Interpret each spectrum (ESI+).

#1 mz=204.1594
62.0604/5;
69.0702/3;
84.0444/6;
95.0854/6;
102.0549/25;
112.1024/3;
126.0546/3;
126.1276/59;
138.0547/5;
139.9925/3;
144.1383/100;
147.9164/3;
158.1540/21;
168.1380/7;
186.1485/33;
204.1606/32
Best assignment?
Likely formula C10H21NO3 ([M+H]+, ion C10H22NO3+). Likely class: Carboxylic acids and derivatives. RT 120 s.
Peaks:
  62.0604: C2H8NO+ (loss of C8H14O2)
  84.0444: C4H6NO+ (loss of C6H16O2)
  95.0854: C7H11+ (loss of C3H11NO3)
  102.0549: C4H8NO2+ (loss of C6H14O)
  126.1276: C8H16N+ (loss of C2H6O3)
  144.1383: C8H18NO+ (loss of C2H4O2)
  158.1540: C9H20NO+ (loss of CH2O2)
  168.1380: C10H18NO+ (loss of 2 H2O)
  186.1485: C10H20NO2+ (loss of H2O)
  204.1606: C10H22NO3+ precursor

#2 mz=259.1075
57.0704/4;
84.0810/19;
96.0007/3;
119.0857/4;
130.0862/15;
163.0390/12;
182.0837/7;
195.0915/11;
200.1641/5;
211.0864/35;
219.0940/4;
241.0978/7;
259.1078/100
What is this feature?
Likely formula C14H14N2O3 ([M+H]+, ion C14H15N2O3+). RT 122 s.
Peaks:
  57.0704: C4H9+
  84.0810: C5H10N+ (loss of C9H5NO3)
  119.0857: C9H11+ (loss of C5H4N2O3)
  163.0390: C9H7O3+ (loss of C5H8N2)
  182.0837: C12H10N2+•
  195.0915: C13H11N2+ (loss of CH2O2 + H2O)
  211.0864: C13H11N2O+ (loss of CH4O2)
  241.0978: C14H13N2O2+ (loss of H2O)
  259.1078: C14H15N2O3+ precursor
Candidates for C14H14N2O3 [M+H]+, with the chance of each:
  Pyridindolol, OCc1cc2c([nH]c3ccccc32)c(C(O)CO)n1, p=0.25
  OCC(O)C(O)c1nccc2c1[nH]c1ccccc12 (in silico), p=0.07
  not listed, p=0.68

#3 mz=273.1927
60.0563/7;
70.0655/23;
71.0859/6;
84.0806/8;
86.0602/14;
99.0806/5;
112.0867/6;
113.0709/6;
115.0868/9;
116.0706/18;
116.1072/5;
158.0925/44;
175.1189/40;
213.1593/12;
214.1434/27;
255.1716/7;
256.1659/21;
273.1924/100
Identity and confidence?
C12H24N4O3, [M+H]+: Arg-C6:0 or an isomer (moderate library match). C(CNC(=N)N)CC(NC(=O)CCCCC)C(=O)O. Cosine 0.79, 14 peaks. RT 125 s.
Peaks:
  70.0655: C4H8N+
  71.0859: C5H11+
  86.0602: C4H8NO+ (loss of C8H17N3O2)
  99.0806: C6H11O+ (loss of C6H14N4O2)
  112.0867: C5H10N3+ (loss of C7H15NO3)
  113.0709: C5H9N2O+ (loss of C7H16N2O2)
  115.0868: C5H11N2O+ (loss of C7H14N2O2)
  116.0706: C5H10NO2+ (loss of C7H15N3O)
  116.1072: C6H14NO+ (loss of C6H11N3O2)
  158.0925: C6H12N3O2+ (loss of C6H13NO)
  175.1189: C6H15N4O2+ (loss of C6H10O)
  213.1593: C11H21N2O2+ (loss of CH4N2O)
  214.1434: C11H20NO3+ (loss of CH5N3)
  256.1659: C12H22N3O3+ (loss of NH3)
  273.1924: C12H25N4O3+ precursor

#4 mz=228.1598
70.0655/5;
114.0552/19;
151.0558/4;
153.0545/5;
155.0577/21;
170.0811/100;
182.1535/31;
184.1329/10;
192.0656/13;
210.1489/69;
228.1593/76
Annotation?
Ion formula probably C12H22NO3+. RT 125 s.
Peaks:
  70.0655: C4H8N+ (loss of C8H14O3)
  114.0552: C5H8NO2+ (loss of C7H14O)
  170.0811: C8H12NO3+ (loss of C4H10)
  182.1535: C11H20NO+ (loss of CH2O2)
  184.1329: C10H18NO2+ (loss of C2H4O)
  210.1489: C12H20NO2+ (loss of H2O)
  228.1593: C12H22NO3+ precursor

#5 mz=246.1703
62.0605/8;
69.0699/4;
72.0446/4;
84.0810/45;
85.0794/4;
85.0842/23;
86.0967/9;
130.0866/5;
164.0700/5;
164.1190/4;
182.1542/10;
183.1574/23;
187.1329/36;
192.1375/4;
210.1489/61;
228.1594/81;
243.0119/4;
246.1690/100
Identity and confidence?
The ion is C12H24NO4+. RT 127 s.
Peaks:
  62.0605: C2H8NO+ (loss of C10H16O3)
  69.0699: C5H9+ (loss of C7H15NO4)
  72.0446: C3H6NO+ (loss of C9H18O3)
  84.0810: C5H10N+ (loss of C7H14O4)
  86.0967: C5H12N+ (loss of C7H12O4)
  130.0866: C6H12NO2+ (loss of C6H12O2)
  182.1542: C11H20NO+ (loss of CH2O2 + H2O)
  187.1329: C10H19O3+ (loss of C2H5NO)
  192.1375: C12H18NO+ (loss of 3 H2O)
  210.1489: C12H20NO2+ (loss of 2 H2O)
  228.1594: C12H22NO3+ (loss of H2O)
  246.1690: C12H24NO4+ precursor

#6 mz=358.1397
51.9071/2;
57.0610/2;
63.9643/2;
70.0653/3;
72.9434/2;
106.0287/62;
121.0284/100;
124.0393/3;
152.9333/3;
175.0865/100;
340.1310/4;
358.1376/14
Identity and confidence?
Likely formula C18H19N3O5 ([M+H]+, ion C18H20N3O5+). Likely class: Carboxylic acids and derivatives. RT 130 s.
Peaks:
  106.0287: C6H4NO+
  121.0284: C7H5O2+
  175.0865: C10H11N2O+ (loss of C8H9NO4)
  358.1376: C18H20N3O5+ precursor

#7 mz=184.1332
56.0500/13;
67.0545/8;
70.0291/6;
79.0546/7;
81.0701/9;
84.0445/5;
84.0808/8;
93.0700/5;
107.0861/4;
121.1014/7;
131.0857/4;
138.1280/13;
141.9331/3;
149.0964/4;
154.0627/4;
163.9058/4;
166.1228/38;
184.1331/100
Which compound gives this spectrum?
The ion is C10H18NO2+. RT 131 s.
Peaks:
  56.0500: C3H6N+ (loss of C7H12O2)
  67.0545: C5H7+ (loss of C5H11NO2)
  70.0291: C3H4NO+ (loss of C7H14O)
  79.0546: C6H7+ (loss of C4H11NO2)
  81.0701: C6H9+ (loss of C4H9NO2)
  84.0445: C4H6NO+ (loss of C6H12O)
  84.0808: C5H10N+ (loss of C5H8O2)
  93.0700: C7H9+ (loss of C3H9NO2)
  107.0861: C8H11+ (loss of C2H7NO2)
  131.0857: C10H11+ (loss of 2 H2O + NH3)
  138.1280: C9H16N+ (loss of CH2O2)
  149.0964: C10H13O+ (loss of H2O + NH3)
  166.1228: C10H16NO+ (loss of H2O)
  184.1331: C10H18NO2+ precursor

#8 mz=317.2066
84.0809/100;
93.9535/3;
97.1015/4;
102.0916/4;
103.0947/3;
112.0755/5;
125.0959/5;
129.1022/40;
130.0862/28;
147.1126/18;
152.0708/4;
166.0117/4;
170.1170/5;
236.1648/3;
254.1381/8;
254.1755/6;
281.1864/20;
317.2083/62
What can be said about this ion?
Likely formula C15H28N2O5 ([M+H]+, ion C15H29N2O5+). Likely class: Carboxylic acids and derivatives. RT 131 s.
Peaks:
  84.0809: C5H10N+
  112.0755: C6H10NO+
  125.0959: C8H13O+ (loss of C7H16N2O4)
  129.1022: C6H13N2O+ (loss of C9H16O4)
  130.0862: C6H12NO2+ (loss of C9H17NO3)
  147.1126: C6H15N2O2+ (loss of C9H14O3)
  170.1170: C9H16NO2+ (loss of C6H13NO3)
  254.1381: C13H20NO4+ (loss of C2H9NO)
  254.1755: C14H24NO3+ (loss of CH5NO2)
  281.1864: C15H25N2O3+ (loss of 2 H2O)
  317.2083: C15H29N2O5+ precursor
Candidates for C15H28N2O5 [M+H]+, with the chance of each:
  9-[[(1S)-5-amino-1-carboxypentyl]amino]-9-oxononanoic acid, NCCCCC(NC(=O)CCCCCCCC(=O)O)C(=O)O (in silico), p=0.17
  9-[[(5S)-5-amino-5-carboxypentyl]amino]-9-oxononanoic acid, NC(CCCCNC(=O)CCCCCCCC(=O)O)C(=O)O, p=0.11
  not listed, p=0.72

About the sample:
Source given for the study: environmental samples
Acquired on: Q Exactive
Study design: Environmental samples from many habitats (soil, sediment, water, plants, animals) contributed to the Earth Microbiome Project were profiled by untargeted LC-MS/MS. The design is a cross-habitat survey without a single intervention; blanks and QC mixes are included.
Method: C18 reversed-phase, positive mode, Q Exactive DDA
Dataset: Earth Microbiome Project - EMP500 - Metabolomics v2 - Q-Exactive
